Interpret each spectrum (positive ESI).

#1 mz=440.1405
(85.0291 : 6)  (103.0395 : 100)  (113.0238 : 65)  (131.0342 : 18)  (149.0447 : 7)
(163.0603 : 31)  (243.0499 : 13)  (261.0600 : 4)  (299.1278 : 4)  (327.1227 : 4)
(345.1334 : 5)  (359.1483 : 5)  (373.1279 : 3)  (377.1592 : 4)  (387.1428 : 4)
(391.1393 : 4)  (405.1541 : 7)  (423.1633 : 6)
C16H26NO13+; most likely C16H22O13 as [M+NH4]+. No structure assigned. Retention 5.8 min.
Peak formulas, by exact mass: 85.0291: C4H5O2+; 103.0395: C4H7O3+; 113.0238: C5H5O3+; 131.0342: C5H7O4+; 149.0447: C5H9O5+; 163.0603: C6H11O5+

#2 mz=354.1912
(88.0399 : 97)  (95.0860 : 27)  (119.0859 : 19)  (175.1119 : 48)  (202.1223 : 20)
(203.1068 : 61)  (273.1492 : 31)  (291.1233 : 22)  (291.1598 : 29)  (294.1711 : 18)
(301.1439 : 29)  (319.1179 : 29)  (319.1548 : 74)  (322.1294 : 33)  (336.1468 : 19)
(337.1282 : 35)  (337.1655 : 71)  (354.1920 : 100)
Ion formula C18H28NO6+; adduct and structure open. Retention 5.9 min.
Peak formulas, by exact mass: 88.0399: C3H6NO2+; 95.0860: C7H11+; 119.0859: C9H11+; 175.1119: C12H15O+ loss of C6H13NO5; 203.1068: C13H15O2+ loss of C5H13NO4; 273.1492: C17H21O3+ loss of CH7NO3; 291.1233: C16H19O5+ loss of C2H9NO; 291.1598: C17H23O4+ loss of CH5NO2; 294.1711: C16H24NO4+ loss of C2H4O2; 301.1439: C18H21O4+ loss of 2 H2O + NH3; 319.1548: C18H23O5+ loss of H2O + NH3; 337.1655: C18H25O6+ loss of NH3; 354.1920: precursor

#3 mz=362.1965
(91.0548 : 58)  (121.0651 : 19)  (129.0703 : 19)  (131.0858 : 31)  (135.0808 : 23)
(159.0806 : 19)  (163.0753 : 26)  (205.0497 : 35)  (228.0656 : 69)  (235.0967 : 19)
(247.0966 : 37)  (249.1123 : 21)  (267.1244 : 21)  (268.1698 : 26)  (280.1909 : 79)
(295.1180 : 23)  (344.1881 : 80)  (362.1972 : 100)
Ion formula C20H28NO5+; adduct and structure open. Retention 6.0 min.
Peak formulas, by exact mass: 91.0548: C7H7+; 121.0651: C8H9O+; 129.0703: C10H9+; 131.0858: C10H11+; 135.0808: C9H11O+; 159.0806: C11H11O+; 163.0753: C10H11O2+ loss of C10H17NO3; 205.0497: C11H9O4+ loss of C9H19NO; 235.0967: C13H15O4+ loss of C7H13NO; 247.0966: C14H15O4+ loss of C6H13NO; 249.1123: C14H17O4+ loss of C6H11NO; 267.1244: C14H19O5+ loss of C6H9N; 268.1698: C18H22NO+ loss of C2H6O4; 344.1881: C20H26NO4+ loss of H2O; 362.1972: precursor

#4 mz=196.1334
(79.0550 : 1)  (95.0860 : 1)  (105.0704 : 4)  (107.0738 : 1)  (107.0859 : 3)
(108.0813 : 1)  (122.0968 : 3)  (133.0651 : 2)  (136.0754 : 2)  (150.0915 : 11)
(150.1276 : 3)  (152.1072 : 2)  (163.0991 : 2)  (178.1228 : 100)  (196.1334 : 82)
Ion formula C11H18NO2+; adduct and structure open. Retention 6.0 min.
Peak formulas, by exact mass: 150.0915: C9H12NO+ loss of C2H6O; 178.1228: C11H16NO+ loss of H2O; 196.1334: precursor

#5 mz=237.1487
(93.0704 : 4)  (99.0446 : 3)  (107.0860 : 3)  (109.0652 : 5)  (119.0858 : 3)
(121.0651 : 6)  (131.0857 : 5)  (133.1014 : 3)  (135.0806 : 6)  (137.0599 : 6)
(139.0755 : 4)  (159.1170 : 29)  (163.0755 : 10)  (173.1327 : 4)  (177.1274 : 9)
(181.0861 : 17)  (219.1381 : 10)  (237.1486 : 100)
C14H21O3+; most likely C14H20O3 as [M+H]+. No structure assigned. Retention 6.1 min.
Peak formulas, by exact mass: 93.0704: C7H9+ loss of C7H12O3; 99.0446: C5H7O2+ loss of C9H14O; 107.0860: C8H11+ loss of C6H10O3; 109.0652: C7H9O+ loss of C7H12O2; 119.0858: C9H11+ loss of C5H10O3; 121.0651: C8H9O+ loss of C6H12O2; 131.0857: C10H11+ loss of C4H10O3; 133.1014: C10H13+ loss of C4H8O3; 135.0806: C9H11O+ loss of C5H10O2; 137.0599: C8H9O2+ loss of C6H12O; 139.0755: C8H11O2+ loss of C6H10O; 159.1170: C12H15+ loss of C2H6O3; 163.0755: C10H11O2+ loss of C4H10O; 173.1327: C13H17+ loss of CH2O2 + H2O; 177.1274: C12H17O+ loss of C2H4O2; 181.0861: C10H13O3+ loss of C4H8; 219.1381: C14H19O2+ loss of H2O; 237.1486: precursor

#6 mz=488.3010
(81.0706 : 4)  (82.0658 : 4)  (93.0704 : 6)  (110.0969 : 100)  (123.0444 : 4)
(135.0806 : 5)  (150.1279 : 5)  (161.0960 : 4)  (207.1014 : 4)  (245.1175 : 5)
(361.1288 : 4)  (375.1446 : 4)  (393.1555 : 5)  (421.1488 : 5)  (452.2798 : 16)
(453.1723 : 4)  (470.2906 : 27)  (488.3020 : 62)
Ion formula C28H42NO6+; adduct and structure open. Retention 6.2 min.
Peak formulas, by exact mass: 93.0704: C7H9+; 110.0969: C7H12N+; 135.0806: C9H11O+; 150.1279: C10H16N+; 245.1175: C15H17O3+; 488.3020: precursor

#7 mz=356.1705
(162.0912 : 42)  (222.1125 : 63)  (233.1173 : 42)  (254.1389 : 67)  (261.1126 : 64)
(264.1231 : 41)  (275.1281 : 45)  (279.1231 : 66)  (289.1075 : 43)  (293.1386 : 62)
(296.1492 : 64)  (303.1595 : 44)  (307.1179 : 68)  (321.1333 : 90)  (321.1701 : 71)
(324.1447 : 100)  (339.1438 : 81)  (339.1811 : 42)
Ion formula C17H26NO7+; adduct and structure open. Retention 6.2 min.
Peak formulas, by exact mass: 162.0912: C10H12NO+ loss of C7H14O6; 222.1125: C12H16NO3+ loss of C5H10O4; 233.1173: C14H17O3+ loss of C3H9NO4; 254.1389: C13H20NO4+ loss of C4H6O3; 261.1126: C15H17O4+ loss of C2H9NO3; 275.1281: C16H19O4+ loss of CH7NO3; 279.1231: C15H19O5+ loss of C2H7NO2; 289.1075: C16H17O5+ loss of CH9NO2; 324.1447: C16H22NO6+ loss of CH4O

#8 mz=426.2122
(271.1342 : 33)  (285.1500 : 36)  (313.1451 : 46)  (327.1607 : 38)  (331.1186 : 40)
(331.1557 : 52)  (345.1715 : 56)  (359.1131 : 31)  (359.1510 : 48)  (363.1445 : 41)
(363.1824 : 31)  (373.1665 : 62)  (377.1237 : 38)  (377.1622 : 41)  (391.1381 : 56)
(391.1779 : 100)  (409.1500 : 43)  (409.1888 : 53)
C21H32NO8+; most likely C21H28O8 as [M+NH4]+. No structure assigned. Retention 6.2 min.
Peak formulas, by exact mass: 285.1500: C18H21O3+ loss of C3H11NO5; 313.1451: C19H21O4+ loss of C2H11NO4; 327.1607: C20H23O4+ loss of CH9NO4; 331.1186: C18H19O6+ loss of C3H13NO2; 331.1557: C19H23O5+ loss of C2H9NO3; 345.1715: C20H25O5+ loss of CH7NO3; 359.1510: C20H23O6+ loss of CH9NO2; 363.1445: C19H23O7+ loss of C2H9NO; 363.1824: C20H27O6+ loss of CH5NO2; 373.1665: C21H25O6+ loss of 2 H2O + NH3; 377.1622: C20H25O7+ loss of CH7NO; 391.1779: C21H27O7+ loss of H2O + NH3; 409.1888: C21H29O8+ loss of NH3

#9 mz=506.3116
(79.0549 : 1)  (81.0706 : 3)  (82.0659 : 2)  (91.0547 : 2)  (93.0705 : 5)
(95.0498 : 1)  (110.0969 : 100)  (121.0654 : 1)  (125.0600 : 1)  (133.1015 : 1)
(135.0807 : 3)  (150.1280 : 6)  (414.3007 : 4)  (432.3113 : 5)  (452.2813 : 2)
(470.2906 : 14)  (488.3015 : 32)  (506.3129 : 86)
Tentative composition C28H44NO7+. Retention 6.3 min.
Peak formulas, by exact mass: 93.0705: C7H9+; 110.0969: C7H12N+; 150.1280: C10H16N+; 488.3015: C28H42NO6+ loss of H2O; 506.3129: precursor

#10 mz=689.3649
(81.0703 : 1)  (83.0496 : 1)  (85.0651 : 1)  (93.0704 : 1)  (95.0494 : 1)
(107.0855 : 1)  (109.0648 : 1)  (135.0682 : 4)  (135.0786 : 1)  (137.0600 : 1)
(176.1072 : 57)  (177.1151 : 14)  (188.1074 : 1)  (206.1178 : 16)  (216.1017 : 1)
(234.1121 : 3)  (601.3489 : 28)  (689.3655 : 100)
Unassigned. Retention 6.4 min.

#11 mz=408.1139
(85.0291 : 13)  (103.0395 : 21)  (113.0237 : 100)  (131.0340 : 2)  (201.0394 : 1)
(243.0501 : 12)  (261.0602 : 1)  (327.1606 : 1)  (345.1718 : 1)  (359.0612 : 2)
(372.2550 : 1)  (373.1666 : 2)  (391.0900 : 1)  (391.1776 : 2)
C15H22NO12+; most likely C15H18O12 as [M+NH4]+. No structure assigned. Retention 6.4 min.
Peak formulas, by exact mass: 85.0291: C4H5O2+; 103.0395: C4H7O3+; 113.0237: C5H5O3+; 243.0501: C10H11O7+ loss of C5H11NO5

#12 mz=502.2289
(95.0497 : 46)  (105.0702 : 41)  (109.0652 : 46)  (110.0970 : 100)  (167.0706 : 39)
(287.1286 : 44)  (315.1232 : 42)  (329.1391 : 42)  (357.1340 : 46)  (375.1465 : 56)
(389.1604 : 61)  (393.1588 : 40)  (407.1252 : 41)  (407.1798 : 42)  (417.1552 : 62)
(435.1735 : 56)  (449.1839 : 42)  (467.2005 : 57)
Ion formula C23H36NO11+; adduct and structure open. Retention 6.5 min.
Peak formulas, by exact mass: 95.0497: C6H7O+; 105.0702: C8H9+; 109.0652: C7H9O+; 167.0706: C9H11O3+; 357.1340: C20H21O6+ loss of C3H15NO5; 375.1465: C20H23O7+ loss of C3H13NO4; 389.1604: C21H25O7+ loss of C2H11NO4; 407.1798: C17H29NO10+•; 417.1552: C22H25O8+ loss of CH11NO3; 449.1839: C23H29O9+ loss of 2 H2O + NH3

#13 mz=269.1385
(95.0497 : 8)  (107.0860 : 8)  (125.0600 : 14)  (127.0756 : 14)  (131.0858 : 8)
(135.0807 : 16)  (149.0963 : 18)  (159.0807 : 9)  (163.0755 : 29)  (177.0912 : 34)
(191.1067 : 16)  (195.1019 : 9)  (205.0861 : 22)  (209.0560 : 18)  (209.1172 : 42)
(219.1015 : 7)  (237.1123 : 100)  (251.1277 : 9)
C14H21O5+; most likely C14H20O5 as [M+H]+. No structure assigned. Retention 6.5 min.
Peak formulas, by exact mass: 95.0497: C6H7O+ loss of C8H14O4; 107.0860: C8H11+ loss of C6H10O5; 125.0600: C7H9O2+ loss of C7H12O3; 127.0756: C7H11O2+ loss of C7H10O3; 131.0858: C10H11+ loss of C4H10O5; 135.0807: C9H11O+ loss of C5H10O4; 149.0963: C10H13O+ loss of C4H8O4; 159.0807: C11H11O+ loss of C3H10O4; 163.0755: C10H11O2+ loss of C4H10O3; 177.0912: C11H13O2+ loss of C3H8O3; 191.1067: C12H15O2+ loss of C2H6O3; 195.1019: C11H15O3+ loss of C3H6O2; 205.0861: C12H13O3+ loss of C2H8O2; 209.1172: C12H17O3+ loss of C2H4O2; 219.1015: C13H15O3+ loss of CH6O2; 237.1123: C13H17O4+ loss of CH4O

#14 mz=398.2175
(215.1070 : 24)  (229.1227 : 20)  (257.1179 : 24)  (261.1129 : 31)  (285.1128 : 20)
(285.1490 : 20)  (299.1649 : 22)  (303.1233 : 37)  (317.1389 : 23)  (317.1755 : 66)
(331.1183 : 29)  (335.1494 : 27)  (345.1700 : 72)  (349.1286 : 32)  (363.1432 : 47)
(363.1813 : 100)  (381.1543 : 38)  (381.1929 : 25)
C20H32NO7+; most likely C20H28O7 as [M+NH4]+. No structure assigned. Retention 6.5 min.
Peak formulas, by exact mass: 215.1070: C14H15O2+ loss of C6H17NO5; 285.1128: C17H17O4+ loss of C3H15NO3; 285.1490: C18H21O3+ loss of C2H11NO4; 299.1649: C19H23O3+ loss of CH9NO4; 303.1233: C17H19O5+ loss of C3H13NO2; 317.1389: C18H21O5+ loss of C2H11NO2; 317.1755: C19H25O4+ loss of CH7NO3; 335.1494: C18H23O6+ loss of C2H9NO; 363.1813: C20H27O6+ loss of H2O + NH3; 381.1929: C20H29O7+ loss of NH3

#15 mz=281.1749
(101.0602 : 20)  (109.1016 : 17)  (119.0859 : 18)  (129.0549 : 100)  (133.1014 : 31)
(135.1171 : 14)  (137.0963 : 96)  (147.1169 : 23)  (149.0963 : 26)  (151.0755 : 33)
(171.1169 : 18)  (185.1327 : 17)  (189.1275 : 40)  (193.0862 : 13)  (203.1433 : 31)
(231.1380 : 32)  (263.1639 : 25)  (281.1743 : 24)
Ion formula C16H25O4+; adduct and structure open. Retention 6.5 min.
Peak formulas, by exact mass: 101.0602: C5H9O2+ loss of C11H16O2; 109.1016: C8H13+ loss of C8H12O4; 119.0859: C9H11+ loss of C7H14O4; 129.0549: C6H9O3+ loss of C10H16O; 133.1014: C10H13+ loss of C6H12O4; 135.1171: C10H15+ loss of C6H10O4; 137.0963: C9H13O+ loss of C7H12O3; 147.1169: C11H15+ loss of C5H10O4; 149.0963: C10H13O+ loss of C6H12O3; 151.0755: C9H11O2+ loss of C7H14O2; 171.1169: C13H15+ loss of C3H10O4; 185.1327: C14H17+ loss of C2H8O4; 189.1275: C13H17O+ loss of C3H8O3; 193.0862: C11H13O3+ loss of C5H12O; 203.1433: C14H19O+ loss of C2H6O3; 231.1380: C15H19O2+ loss of CH6O2; 281.1743: precursor

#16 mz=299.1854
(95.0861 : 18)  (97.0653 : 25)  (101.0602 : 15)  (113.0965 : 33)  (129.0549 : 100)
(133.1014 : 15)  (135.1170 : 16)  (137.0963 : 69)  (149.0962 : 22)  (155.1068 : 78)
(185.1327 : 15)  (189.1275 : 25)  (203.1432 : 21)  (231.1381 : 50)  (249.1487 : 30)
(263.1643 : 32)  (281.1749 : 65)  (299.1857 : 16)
Ion formula C16H27O5+; adduct and structure open. Retention 6.6 min.
Peak formulas, by exact mass: 95.0861: C7H11+; 97.0653: C6H9O+; 101.0602: C5H9O2+ loss of C11H18O3; 113.0965: C7H13O+ loss of C9H14O4; 129.0549: C6H9O3+ loss of C10H18O2; 133.1014: C10H13+ loss of C6H14O5; 135.1170: C10H15+ loss of C6H12O5; 137.0963: C9H13O+ loss of C7H14O4; 149.0962: C10H13O+ loss of C6H14O4; 155.1068: C9H15O2+ loss of C7H12O3; 185.1327: C14H17+ loss of C2H10O5; 189.1275: C13H17O+ loss of C3H10O4; 203.1432: C14H19O+ loss of C2H8O4; 231.1381: C15H19O2+ loss of CH8O3; 249.1487: C15H21O3+ loss of CH6O2; 299.1857: precursor

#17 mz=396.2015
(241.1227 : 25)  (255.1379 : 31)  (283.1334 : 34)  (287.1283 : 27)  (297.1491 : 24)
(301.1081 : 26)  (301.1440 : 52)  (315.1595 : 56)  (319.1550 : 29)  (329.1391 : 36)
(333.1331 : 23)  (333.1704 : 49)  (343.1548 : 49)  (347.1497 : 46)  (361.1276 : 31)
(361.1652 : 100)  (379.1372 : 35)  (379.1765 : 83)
C20H30NO7+; most likely C20H26O7 as [M+NH4]+. No structure assigned. Retention 6.6 min.
Peak formulas, by exact mass: 283.1334: C18H19O3+ loss of C2H11NO4; 287.1283: C17H19O4+ loss of C3H11NO3; 297.1491: C19H21O3+ loss of CH9NO4; 301.1081: C17H17O5+ loss of C3H13NO2; 301.1440: C18H21O4+ loss of C2H9NO3; 315.1595: C19H23O4+ loss of CH7NO3; 319.1550: C18H23O5+ loss of C2H7NO2; 329.1391: C19H21O5+ loss of CH9NO2; 333.1704: C19H25O5+ loss of CH5NO2; 343.1548: C20H23O5+ loss of 2 H2O + NH3; 347.1497: C19H23O6+ loss of CH7NO; 361.1652: C20H25O6+ loss of H2O + NH3; 379.1765: C20H27O7+ loss of NH3

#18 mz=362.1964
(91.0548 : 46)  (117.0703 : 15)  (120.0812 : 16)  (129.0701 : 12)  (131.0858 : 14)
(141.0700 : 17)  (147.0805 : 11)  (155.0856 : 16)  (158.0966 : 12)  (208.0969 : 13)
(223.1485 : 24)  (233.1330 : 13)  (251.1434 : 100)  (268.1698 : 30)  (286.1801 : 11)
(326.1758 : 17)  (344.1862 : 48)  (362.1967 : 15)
Ion formula C20H28NO5+; adduct and structure open. Retention 6.6 min.
Peak formulas, by exact mass: 91.0548: C7H7+; 117.0703: C9H9+; 120.0812: C8H10N+; 129.0701: C10H9+; 131.0858: C10H11+; 141.0700: C11H9+; 147.0805: C10H11O+; 155.0856: C12H11+; 158.0966: C11H12N+; 208.0969: C11H14NO3+ loss of C9H14O2; 223.1485: C17H19+ loss of C3H9NO5; 233.1330: C18H17+ loss of C2H11NO5; 251.1434: C18H19O+ loss of C2H9NO4; 268.1698: C18H22NO+ loss of C2H6O4; 326.1758: C20H24NO3+ loss of 2 H2O; 344.1862: C20H26NO4+ loss of H2O; 362.1967: precursor

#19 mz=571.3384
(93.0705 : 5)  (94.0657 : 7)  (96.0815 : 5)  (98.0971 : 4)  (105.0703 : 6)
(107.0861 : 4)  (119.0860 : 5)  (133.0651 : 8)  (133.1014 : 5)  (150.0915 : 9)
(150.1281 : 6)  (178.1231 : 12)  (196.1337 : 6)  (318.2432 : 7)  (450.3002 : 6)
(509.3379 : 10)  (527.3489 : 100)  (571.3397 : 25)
C32H47N2O7+; most likely C32H46N2O7 as [M+H]+. No structure assigned. Retention 6.8 min.
Peak formulas, by exact mass: 93.0705: C7H9+; 94.0657: C6H8N+; 96.0815: C6H10N+; 98.0971: C6H12N+; 105.0703: C8H9+; 107.0861: C8H11+; 119.0860: C9H11+; 133.0651: C9H9O+; 133.1014: C10H13+; 150.0915: C9H12NO+; 150.1281: C10H16N+; 178.1231: C11H16NO+; 196.1337: C11H18NO2+; 318.2432: C20H32NO2+; 527.3489: C31H47N2O5+ loss of CO2; 571.3397: precursor

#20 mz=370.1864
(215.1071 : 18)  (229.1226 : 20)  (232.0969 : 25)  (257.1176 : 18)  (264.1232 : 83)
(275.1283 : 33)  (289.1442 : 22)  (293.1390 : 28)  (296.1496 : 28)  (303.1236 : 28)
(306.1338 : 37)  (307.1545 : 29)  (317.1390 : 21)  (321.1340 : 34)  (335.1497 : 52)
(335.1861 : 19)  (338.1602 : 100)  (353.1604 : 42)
Ion formula C18H28NO7+; adduct and structure open. Retention 6.8 min.
Peak formulas, by exact mass: 229.1226: C15H17O2+ loss of C3H11NO5; 257.1176: C16H17O3+ loss of C2H11NO4; 264.1232: C14H18NO4+ loss of C4H10O3; 275.1283: C16H19O4+ loss of C2H9NO3; 289.1442: C17H21O4+ loss of CH7NO3; 293.1390: C16H21O5+ loss of C2H7NO2; 296.1496: C15H22NO5+ loss of C3H6O2; 303.1236: C17H19O5+ loss of CH9NO2; 307.1545: C17H23O5+ loss of CH5NO2; 317.1390: C18H21O5+ loss of 2 H2O + NH3; 321.1340: C17H21O6+ loss of CH7NO; 335.1497: C18H23O6+ loss of H2O + NH3; 338.1602: C17H24NO6+ loss of CH4O; 353.1604: C18H25O7+ loss of NH3

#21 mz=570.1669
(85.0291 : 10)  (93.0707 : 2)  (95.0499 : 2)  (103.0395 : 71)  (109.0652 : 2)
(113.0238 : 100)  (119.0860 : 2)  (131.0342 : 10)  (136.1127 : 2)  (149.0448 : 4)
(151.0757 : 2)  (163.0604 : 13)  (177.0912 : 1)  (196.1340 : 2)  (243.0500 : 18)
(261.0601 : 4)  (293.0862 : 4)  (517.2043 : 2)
C21H32NO17+; most likely C21H28O17 as [M+NH4]+. No structure assigned. Retention 6.9 min.
Peak formulas, by exact mass: 85.0291: C4H5O2+; 103.0395: C4H7O3+; 113.0238: C5H5O3+; 131.0342: C5H7O4+; 149.0448: C5H9O5+; 163.0604: C6H11O5+; 243.0500: C10H11O7+

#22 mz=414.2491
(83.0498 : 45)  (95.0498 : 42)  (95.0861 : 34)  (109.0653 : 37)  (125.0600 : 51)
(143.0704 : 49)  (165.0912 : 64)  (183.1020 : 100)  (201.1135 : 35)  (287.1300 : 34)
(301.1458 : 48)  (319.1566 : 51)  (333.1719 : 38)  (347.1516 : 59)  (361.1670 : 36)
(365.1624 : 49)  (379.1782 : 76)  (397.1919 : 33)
C21H36NO7+; most likely C21H32O7 as [M+NH4]+. No structure assigned. Retention 7.0 min.
Peak formulas, by exact mass: 83.0498: C5H7O+; 95.0498: C6H7O+; 95.0861: C7H11+; 109.0653: C7H9O+; 125.0600: C7H9O2+; 143.0704: C7H11O3+; 165.0912: C10H13O2+; 183.1020: C10H15O3+; 201.1135: C10H17O4+; 301.1458: C18H21O4+ loss of C3H15NO3; 333.1719: C19H25O5+ loss of C2H11NO2

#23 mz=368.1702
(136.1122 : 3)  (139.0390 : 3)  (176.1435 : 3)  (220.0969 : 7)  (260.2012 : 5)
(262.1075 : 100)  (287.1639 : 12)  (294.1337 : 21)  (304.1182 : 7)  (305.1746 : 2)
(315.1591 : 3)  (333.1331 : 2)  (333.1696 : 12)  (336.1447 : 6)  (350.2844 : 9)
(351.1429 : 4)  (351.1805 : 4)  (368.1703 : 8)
Ion formula C18H26NO7+; adduct and structure open. Retention 7.0 min.
Peak formulas, by exact mass: 220.0969: C12H14NO3+ loss of C6H12O4; 262.1075: C14H16NO4+ loss of C4H10O3; 336.1447: C17H22NO6+ loss of CH4O; 368.1703: precursor

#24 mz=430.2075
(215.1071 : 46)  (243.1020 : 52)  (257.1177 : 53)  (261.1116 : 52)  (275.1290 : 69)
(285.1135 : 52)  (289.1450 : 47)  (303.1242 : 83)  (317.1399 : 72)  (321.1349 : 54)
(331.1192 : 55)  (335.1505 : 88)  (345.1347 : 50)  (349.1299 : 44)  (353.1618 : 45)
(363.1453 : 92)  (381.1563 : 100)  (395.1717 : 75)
C20H32NO9+; most likely C20H28O9 as [M+NH4]+. No structure assigned. Retention 7.0 min.
Peak formulas, by exact mass: 215.1071: C14H15O2+; 285.1135: C17H17O4+ loss of C3H15NO5; 289.1450: C17H21O4+ loss of C3H11NO5; 303.1242: C17H19O5+ loss of C3H13NO4; 317.1399: C18H21O5+ loss of C2H11NO4; 321.1349: C17H21O6+ loss of C3H11NO3; 331.1192: C18H19O6+ loss of C2H13NO3; 335.1505: C18H23O6+ loss of C2H9NO3; 345.1347: C19H21O6+ loss of CH11NO3; 349.1299: C18H21O7+ loss of C2H11NO2; 353.1618: C18H25O7+ loss of C2H7NO2; 363.1453: C19H23O7+ loss of CH9NO2; 381.1563: C19H25O8+ loss of CH7NO; 395.1717: C20H27O8+ loss of H2O + NH3

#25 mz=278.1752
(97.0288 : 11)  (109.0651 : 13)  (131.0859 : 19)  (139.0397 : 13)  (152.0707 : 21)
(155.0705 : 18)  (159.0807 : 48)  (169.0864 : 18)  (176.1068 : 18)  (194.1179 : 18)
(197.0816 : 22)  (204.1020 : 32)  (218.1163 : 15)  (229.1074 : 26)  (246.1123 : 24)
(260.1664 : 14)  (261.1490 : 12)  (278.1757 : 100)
Ion formula C16H24NO3+; adduct and structure open. Retention 7.1 min.
Peak formulas, by exact mass: 97.0288: C5H5O2+ loss of C11H19NO; 109.0651: C7H9O+ loss of C9H15NO2; 131.0859: C10H11+ loss of C6H13NO3; 139.0397: C7H7O3+ loss of C9H17N; 152.0707: C8H10NO2+ loss of C8H14O; 155.0705: C8H11O3+ loss of C8H13N; 159.0807: C11H11O+ loss of C5H13NO2; 169.0864: C9H13O3+ loss of C7H11N; 176.1068: C11H14NO+ loss of C5H10O2; 194.1179: C11H16NO2+ loss of C5H8O; 204.1020: C12H14NO2+ loss of C4H10O; 260.1664: C16H22NO2+ loss of H2O; 261.1490: C16H21O3+ loss of NH3; 278.1757: precursor

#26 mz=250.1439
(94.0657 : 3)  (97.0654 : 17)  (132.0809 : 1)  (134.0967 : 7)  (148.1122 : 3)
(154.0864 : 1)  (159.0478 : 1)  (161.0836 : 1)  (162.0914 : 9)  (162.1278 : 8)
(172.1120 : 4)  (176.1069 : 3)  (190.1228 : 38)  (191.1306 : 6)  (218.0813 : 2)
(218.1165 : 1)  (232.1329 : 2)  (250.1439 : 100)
Ion formula C14H20NO3+; adduct and structure open. Retention 7.1 min.
Peak formulas, by exact mass: 94.0657: C6H8N+ loss of C8H12O3; 97.0654: C6H9O+ loss of C8H11NO2; 134.0967: C9H12N+ loss of C5H8O3; 148.1122: C10H14N+ loss of C4H6O3; 162.0914: C10H12NO+ loss of C4H8O2; 162.1278: C11H16N+ loss of C3H4O3; 172.1120: C12H14N+ loss of C2H6O3; 176.1069: C11H14NO+ loss of C3H6O2; 190.1228: C12H16NO+ loss of C2H4O2; 191.1306: C12H17NO+•; 250.1439: precursor

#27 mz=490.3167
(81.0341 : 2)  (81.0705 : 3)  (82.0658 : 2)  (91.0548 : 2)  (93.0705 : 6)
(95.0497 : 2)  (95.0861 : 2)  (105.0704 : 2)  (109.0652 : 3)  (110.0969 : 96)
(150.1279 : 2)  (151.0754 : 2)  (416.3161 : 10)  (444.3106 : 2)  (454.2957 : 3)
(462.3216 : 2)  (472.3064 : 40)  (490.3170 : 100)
Ion formula C28H44NO6+; adduct and structure open. Retention 7.1 min.
Peak formulas, by exact mass: 93.0705: C7H9+; 110.0969: C7H12N+; 472.3064: C28H42NO5+ loss of H2O; 490.3170: precursor

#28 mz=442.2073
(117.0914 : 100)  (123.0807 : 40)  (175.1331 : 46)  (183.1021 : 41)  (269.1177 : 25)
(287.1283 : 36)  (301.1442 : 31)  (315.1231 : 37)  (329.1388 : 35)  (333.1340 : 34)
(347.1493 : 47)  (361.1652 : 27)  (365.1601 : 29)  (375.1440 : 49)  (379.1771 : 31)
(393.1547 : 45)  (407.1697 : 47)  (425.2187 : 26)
C21H32NO9+; most likely C21H28O9 as [M+NH4]+. No structure assigned. Retention 7.1 min.
Peak formulas, by exact mass: 117.0914: C6H13O2+; 123.0807: C8H11O+; 175.1331: C9H19O3+; 183.1021: C10H15O3+; 301.1442: C18H21O4+ loss of C3H11NO5; 315.1231: C18H19O5+ loss of C3H13NO4; 329.1388: C19H21O5+ loss of C2H11NO4; 333.1340: C18H21O6+ loss of C3H11NO3; 361.1652: C20H25O6+ loss of CH7NO3; 365.1601: C19H25O7+ loss of C2H7NO2; 379.1771: C20H27O7+ loss of CH5NO2

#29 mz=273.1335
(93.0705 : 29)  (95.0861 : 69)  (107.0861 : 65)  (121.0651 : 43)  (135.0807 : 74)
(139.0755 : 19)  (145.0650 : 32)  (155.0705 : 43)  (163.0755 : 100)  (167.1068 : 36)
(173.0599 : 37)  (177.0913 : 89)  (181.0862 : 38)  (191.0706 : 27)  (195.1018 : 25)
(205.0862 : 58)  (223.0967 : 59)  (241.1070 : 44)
C13H21O6+; most likely C13H20O6 as [M+H]+. No structure assigned. Retention 7.1 min.
Peak formulas, by exact mass: 93.0705: C7H9+ loss of C6H12O6; 95.0861: C7H11+ loss of C6H10O6; 107.0861: C8H11+ loss of C5H10O6; 121.0651: C8H9O+ loss of C5H12O5; 135.0807: C9H11O+ loss of C4H10O5; 139.0755: C8H11O2+ loss of C5H10O4; 145.0650: C10H9O+ loss of C3H12O5; 155.0705: C8H11O3+ loss of C5H10O3; 163.0755: C10H11O2+ loss of C3H10O4; 167.1068: C10H15O2+ loss of C3H6O4; 173.0599: C11H9O2+ loss of C2H12O4; 177.0913: C11H13O2+ loss of C2H8O4; 181.0862: C10H13O3+ loss of C3H8O3; 191.0706: C11H11O3+ loss of C2H10O3; 195.1018: C11H15O3+ loss of C2H6O3; 205.0862: C12H13O3+ loss of CH8O3; 223.0967: C12H15O4+ loss of CH6O2

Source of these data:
Source given for the study: environmental samples
MS platform: Q Exactive
Preparation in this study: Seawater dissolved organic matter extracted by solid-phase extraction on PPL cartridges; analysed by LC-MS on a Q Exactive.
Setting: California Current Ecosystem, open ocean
Extract: solid-phase extraction, PPL cartridge
Material: seawater dissolved organic matter
Study: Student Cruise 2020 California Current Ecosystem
